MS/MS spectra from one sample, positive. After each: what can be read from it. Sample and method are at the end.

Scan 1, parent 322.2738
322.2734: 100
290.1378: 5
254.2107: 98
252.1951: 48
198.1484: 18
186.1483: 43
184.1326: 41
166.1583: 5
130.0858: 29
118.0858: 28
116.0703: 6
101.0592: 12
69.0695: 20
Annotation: Likely formula C20H35NO2 ([M+H]+, ion C20H36NO2+). Confidence 0.87. It comes off at 403 s.
Fragment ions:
m/z 322.2734 C20H36NO2+ (precursor)
m/z 254.2107 C15H28NO2+
m/z 252.1951 C15H26NO2+
m/z 198.1484 C11H20NO2+
m/z 186.1483 C10H20NO2+
m/z 184.1326 C10H18NO2+
m/z 166.1583 C11H20N+
m/z 130.0858 C6H12NO2+
m/z 118.0858 C5H12NO2+
m/z 116.0703 C5H10NO2+
m/z 101.0592 C5H9O2+
m/z 69.0695 C5H9+

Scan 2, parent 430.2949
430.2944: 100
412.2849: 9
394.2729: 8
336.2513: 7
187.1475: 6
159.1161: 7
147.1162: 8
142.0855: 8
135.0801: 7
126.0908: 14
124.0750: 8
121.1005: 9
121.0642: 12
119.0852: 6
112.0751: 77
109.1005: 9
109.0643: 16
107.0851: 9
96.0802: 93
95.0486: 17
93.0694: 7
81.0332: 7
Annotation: Composition C26H40NO4+; not identified further. Confidence 1.00. It comes off at 417 s.
Fragment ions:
m/z 430.2944 C26H40NO4+ (precursor)
m/z 394.2729 C26H36NO2+
m/z 336.2513 C20H34NO3+
m/z 187.1475 C14H19+
m/z 159.1161 C12H15+
m/z 147.1162 C11H15+
m/z 142.0855 C7H12NO2+
m/z 135.0801 C9H11O+
m/z 126.0908 C7H12NO+
m/z 124.0750 C7H10NO+
m/z 121.1005 C9H13+
m/z 121.0642 C8H9O+
m/z 119.0852 C9H11+
m/z 112.0751 C6H10NO+
m/z 109.1005 C8H13+
m/z 109.0643 C7H9O+
m/z 107.0851 C8H11+
m/z 96.0802 C6H10N+
m/z 95.0486 C6H7O+
m/z 93.0694 C7H9+
m/z 81.0332 C5H5O+

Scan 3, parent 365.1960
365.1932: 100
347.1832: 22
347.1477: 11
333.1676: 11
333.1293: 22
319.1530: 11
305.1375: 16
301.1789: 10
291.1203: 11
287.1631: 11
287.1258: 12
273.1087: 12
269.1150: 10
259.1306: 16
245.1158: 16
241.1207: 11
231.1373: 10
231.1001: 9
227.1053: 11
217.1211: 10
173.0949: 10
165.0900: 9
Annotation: Composition C20H29O6+; not identified further. Confidence 0.98. It comes off at 419 s.
Fragment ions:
m/z 365.1932 C20H29O6+ (precursor)
m/z 347.1832 C20H27O5+
m/z 333.1676 C19H25O5+
m/z 319.1530 C18H23O5+
m/z 305.1375 C17H21O5+
m/z 301.1789 C19H25O3+
m/z 291.1203 C16H19O5+
m/z 287.1631 C18H23O3+
m/z 287.1258 C17H19O4+
m/z 269.1150 C17H17O3+
m/z 245.1158 C15H17O3+
m/z 231.1373 C15H19O2+
m/z 231.1001 C14H15O3+
m/z 217.1211 C14H17O2+
m/z 173.0949 C12H13O+
m/z 165.0900 C10H13O2+

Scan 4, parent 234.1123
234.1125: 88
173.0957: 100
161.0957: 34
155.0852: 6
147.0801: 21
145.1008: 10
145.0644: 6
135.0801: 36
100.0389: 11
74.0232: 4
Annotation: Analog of Metaxalone (Cc1cc(C)cc(OCC2CNC(=O)O2)c1); mass difference +12.0000, +C. 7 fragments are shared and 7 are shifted. That gives C13H15NO3 ([M+H]+). The link is tentative. It comes off at 420 s.
Fragment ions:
m/z 234.1125 C13H16NO3+ (precursor)
m/z 173.0957 C12H13O+
m/z 161.0957 C11H13O+
m/z 155.0852 C12H11+
m/z 147.0801 C10H11O+
m/z 145.1008 C11H13+
m/z 145.0644 C10H9O+
m/z 135.0801 C9H11O+
m/z 100.0389 C4H6NO2+
m/z 74.0232 C2H4NO2+

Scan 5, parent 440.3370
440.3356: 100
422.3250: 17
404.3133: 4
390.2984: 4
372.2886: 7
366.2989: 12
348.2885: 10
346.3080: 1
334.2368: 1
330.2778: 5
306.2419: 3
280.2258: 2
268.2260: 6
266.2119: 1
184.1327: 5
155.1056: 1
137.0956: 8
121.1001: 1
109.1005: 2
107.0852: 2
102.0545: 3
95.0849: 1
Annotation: Composition C25H46NO5+; not identified further. Confidence 0.97. It comes off at 425 s.
Fragment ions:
m/z 440.3356 C25H46NO5+ (precursor)
m/z 422.3250 C25H44NO4+
m/z 404.3133 C25H42NO3+
m/z 390.2984 C24H40NO3+
m/z 372.2886 C24H38NO2+
m/z 366.2989 C22H40NO3+
m/z 348.2885 C22H38NO2+
m/z 346.3080 C23H40NO+
m/z 330.2778 C22H36NO+
m/z 306.2419 C19H32NO2+
m/z 280.2258 C17H30NO2+
m/z 268.2260 C16H30NO2+
m/z 184.1327 C10H18NO2+
m/z 155.1056 C9H15O2+
m/z 137.0956 C9H13O+
m/z 121.1001 C9H13+
m/z 109.1005 C8H13+
m/z 107.0852 C8H11+
m/z 102.0545 C4H8NO2+
m/z 95.0849 C7H11+

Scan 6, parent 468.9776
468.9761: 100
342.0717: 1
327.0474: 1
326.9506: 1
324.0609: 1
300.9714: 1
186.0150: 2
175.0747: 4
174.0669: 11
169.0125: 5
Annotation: Unknown. It comes off at 436 s.

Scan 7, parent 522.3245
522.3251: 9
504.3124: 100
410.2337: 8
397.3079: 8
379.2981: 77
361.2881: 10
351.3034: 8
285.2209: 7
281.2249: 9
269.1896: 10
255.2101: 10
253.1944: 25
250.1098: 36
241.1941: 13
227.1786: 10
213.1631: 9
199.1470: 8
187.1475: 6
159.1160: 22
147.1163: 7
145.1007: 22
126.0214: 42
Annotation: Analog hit: Taurocholic acid | CC(CCC(=O)NCCS(=O)(=O)O)C1CCC2C3C(O)CC4CC(O)CCC4(C)C3CC(O)C12C | [M+H-2H2O]+ | delta +42.0470 | +C3H6. (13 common, 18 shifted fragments) Ion formula C29H48NO5S+. The formula is firmer than the structure. It comes off at 441 s.
Fragment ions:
m/z 522.3251 C29H48NO5S+ (precursor)
m/z 504.3124 C29H46NO4S+
m/z 379.2981 C27H39O+
m/z 361.2881 C27H37+
m/z 285.2209 C20H29O+
m/z 269.1896 C19H25O+
m/z 255.2101 C19H27+
m/z 253.1944 C19H25+
m/z 250.1098 C10H20NO4S+
m/z 241.1941 C18H25+
m/z 227.1786 C17H23+
m/z 213.1631 C16H21+
m/z 199.1470 C15H19+
m/z 187.1475 C14H19+
m/z 159.1160 C12H15+
m/z 147.1163 C11H15+
m/z 145.1007 C11H13+
m/z 126.0214 C2H8NO3S+

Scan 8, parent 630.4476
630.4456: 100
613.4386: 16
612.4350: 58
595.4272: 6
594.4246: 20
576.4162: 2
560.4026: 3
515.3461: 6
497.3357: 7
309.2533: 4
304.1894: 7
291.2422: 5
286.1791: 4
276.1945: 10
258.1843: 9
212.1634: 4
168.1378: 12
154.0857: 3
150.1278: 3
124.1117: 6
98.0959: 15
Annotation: Composition C36H60N3O6+; not identified further. Confidence 0.93. It comes off at 449 s.
Fragment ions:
m/z 630.4456 C36H60N3O6+ (precursor)
m/z 612.4350 C36H58N3O5+
m/z 594.4246 C36H56N3O4+
m/z 560.4026 C32H54N3O5+
m/z 515.3461 C30H47N2O5+
m/z 497.3357 C30H45N2O4+
m/z 309.2533 C18H33N2O2+
m/z 304.1894 C18H26NO3+
m/z 291.2422 C18H31N2O+
m/z 286.1791 C18H24NO2+
m/z 276.1945 C17H26NO2+
m/z 258.1843 C17H24NO+
m/z 212.1634 C12H22NO2+
m/z 168.1378 C10H18NO+
m/z 154.0857 C8H12NO2+
m/z 150.1278 C10H16N+
m/z 124.1117 C8H14N+
m/z 98.0959 C6H12N+

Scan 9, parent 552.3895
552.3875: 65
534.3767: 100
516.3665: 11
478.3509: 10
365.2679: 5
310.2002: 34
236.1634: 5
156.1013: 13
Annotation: Tentative composition C31H54NO7+. Confidence 0.75. It comes off at 464 s.
Fragment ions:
m/z 552.3875 C31H54NO7+ (precursor)
m/z 534.3767 C31H52NO6+
m/z 516.3665 C31H50NO5+
m/z 478.3509 C28H48NO5+
m/z 365.2679 C22H37O4+
m/z 310.2002 C17H28NO4+
m/z 236.1634 C14H22NO2+
m/z 156.1013 C8H14NO2+

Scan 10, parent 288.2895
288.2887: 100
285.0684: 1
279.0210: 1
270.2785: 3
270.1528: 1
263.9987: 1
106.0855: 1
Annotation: Composition C17H38NO2+; not identified further. Confidence 0.99. It comes off at 477 s.
Fragment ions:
m/z 288.2887 C17H38NO2+ (precursor)
m/z 270.2785 C17H36NO+

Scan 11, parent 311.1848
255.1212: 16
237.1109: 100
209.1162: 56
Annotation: Tentative composition C17H27O5+. Confidence 0.83. It comes off at 485 s.
Fragment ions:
m/z 255.1212 C13H19O5+
m/z 237.1109 C13H17O4+
m/z 209.1162 C12H17O3+

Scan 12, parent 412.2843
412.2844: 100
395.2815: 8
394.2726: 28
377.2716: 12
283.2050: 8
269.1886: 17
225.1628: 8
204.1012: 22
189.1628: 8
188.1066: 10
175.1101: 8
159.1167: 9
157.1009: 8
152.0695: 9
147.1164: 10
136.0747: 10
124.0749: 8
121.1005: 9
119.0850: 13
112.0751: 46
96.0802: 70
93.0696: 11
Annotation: Composition C26H38NO3+; not identified further. Confidence 0.99. It comes off at 488 s.
Fragment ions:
m/z 412.2844 C26H38NO3+ (precursor)
m/z 394.2726 C26H36NO2+
m/z 283.2050 C20H27O+
m/z 269.1886 C19H25O+
m/z 225.1628 C17H21+
m/z 204.1012 C12H14NO2+
m/z 189.1628 C14H21+
m/z 188.1066 C12H14NO+
m/z 175.1101 C12H15O+
m/z 159.1167 C12H15+
m/z 157.1009 C12H13+
m/z 152.0695 C8H10NO2+
m/z 147.1164 C11H15+
m/z 136.0747 C8H10NO+
m/z 124.0749 C7H10NO+
m/z 121.1005 C9H13+
m/z 119.0850 C9H11+
m/z 112.0751 C6H10NO+
m/z 96.0802 C6H10N+
m/z 93.0696 C7H9+

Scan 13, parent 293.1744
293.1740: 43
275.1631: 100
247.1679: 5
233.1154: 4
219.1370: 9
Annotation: Composition C17H25O4+; not identified further. Confidence 0.99. It comes off at 491 s.
Fragment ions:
m/z 293.1740 C17H25O4+ (precursor)
m/z 275.1631 C17H23O3+
m/z 247.1679 C16H23O2+
m/z 233.1154 C14H17O3+
m/z 219.1370 C14H19O2+

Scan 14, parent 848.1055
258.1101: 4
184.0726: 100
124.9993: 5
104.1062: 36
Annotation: Unknown. It comes off at 507 s.

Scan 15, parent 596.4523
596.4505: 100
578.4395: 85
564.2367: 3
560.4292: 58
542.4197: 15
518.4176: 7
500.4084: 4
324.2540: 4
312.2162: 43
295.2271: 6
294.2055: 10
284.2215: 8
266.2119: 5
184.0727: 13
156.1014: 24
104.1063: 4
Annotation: Composition C34H62NO7+; not identified further. Confidence 0.91. It comes off at 511 s.
Fragment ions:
m/z 596.4505 C34H62NO7+ (precursor)
m/z 578.4395 C34H60NO6+
m/z 560.4292 C34H58NO5+
m/z 542.4197 C34H56NO4+
m/z 518.4176 C32H56NO4+
m/z 500.4084 C32H54NO3+
m/z 312.2162 C17H30NO4+
m/z 294.2055 C17H28NO3+
m/z 284.2215 C16H30NO3+
m/z 184.0727 C9H12O4+•
m/z 156.1014 C8H14NO2+
m/z 104.1063 C5H14NO+

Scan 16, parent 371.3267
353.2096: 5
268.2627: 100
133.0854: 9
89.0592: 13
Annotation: Composition C21H43N2O3+; not identified further. Confidence 0.99. It comes off at 512 s.
Fragment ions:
m/z 268.2627 C17H34NO+
Possible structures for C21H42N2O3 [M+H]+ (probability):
Myristamidopropyl betaine, CCCCCCCCCCCCCC(=O)NCCC[N+](C)(C)CC(=O)[O-] (30%)
none of these (70%)

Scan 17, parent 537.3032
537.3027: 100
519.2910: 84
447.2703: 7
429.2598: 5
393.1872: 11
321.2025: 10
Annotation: Likely formula C27H46O9 ([M+Na]+, ion C27H46NaO9+). Confidence 0.98. It comes off at 517 s.
Fragment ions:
m/z 537.3027 C27H46NaO9+ (precursor)
m/z 519.2910 C27H44NaO8+
m/z 447.2703 C24H40NaO6+
m/z 429.2598 C24H38NaO5+
m/z 393.1872 C19H30NaO7+
m/z 321.2025 C17H30NaO4+

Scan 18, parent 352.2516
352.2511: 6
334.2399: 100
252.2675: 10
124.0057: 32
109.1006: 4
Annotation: Likely formula C17H37NO4S ([M+H]+, ion C17H38NO4S+). Likely class: Organic sulfonic acids and derivatives. Confidence 0.97. It comes off at 524 s.
Fragment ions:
m/z 352.2511 C17H38NO4S+ (precursor)
m/z 334.2399 C17H36NO3S+
m/z 252.2675 C17H34N+
m/z 124.0057 C2H6NO3S+
m/z 109.1006 C8H13+
Possible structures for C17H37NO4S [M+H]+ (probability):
Capnine, CC(C)CCCCCCCCCCCC(O)C(N)CS(=O)(=O)O (30%)
CCCCCCCCCCCCCCC(O)C(N)CS(=O)(=O)O (in silico) (8%)
none of these (62%)

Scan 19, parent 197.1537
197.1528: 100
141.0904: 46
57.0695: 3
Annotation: Likely formula C12H20O2 ([M+H]+, ion C12H21O2+). Confidence 0.90. It comes off at 532 s.
Fragment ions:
m/z 197.1528 C12H21O2+ (precursor)
m/z 141.0904 C8H13O2+
m/z 57.0695 C4H9+

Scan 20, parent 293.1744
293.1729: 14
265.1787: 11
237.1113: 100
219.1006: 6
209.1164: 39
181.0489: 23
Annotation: Likely formula C17H24O4 ([M+H]+, ion C17H25O4+). Confidence 0.82. It comes off at 542 s.
Fragment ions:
m/z 293.1729 C17H25O4+ (precursor)
m/z 265.1787 C16H25O3+
m/z 237.1113 C13H17O4+
m/z 219.1006 C13H15O3+
m/z 209.1164 C12H17O3+
m/z 181.0489 C9H9O4+

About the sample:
Source given for the study: environmental samples
Instrument: LTQ Orbitrap Elite
Material: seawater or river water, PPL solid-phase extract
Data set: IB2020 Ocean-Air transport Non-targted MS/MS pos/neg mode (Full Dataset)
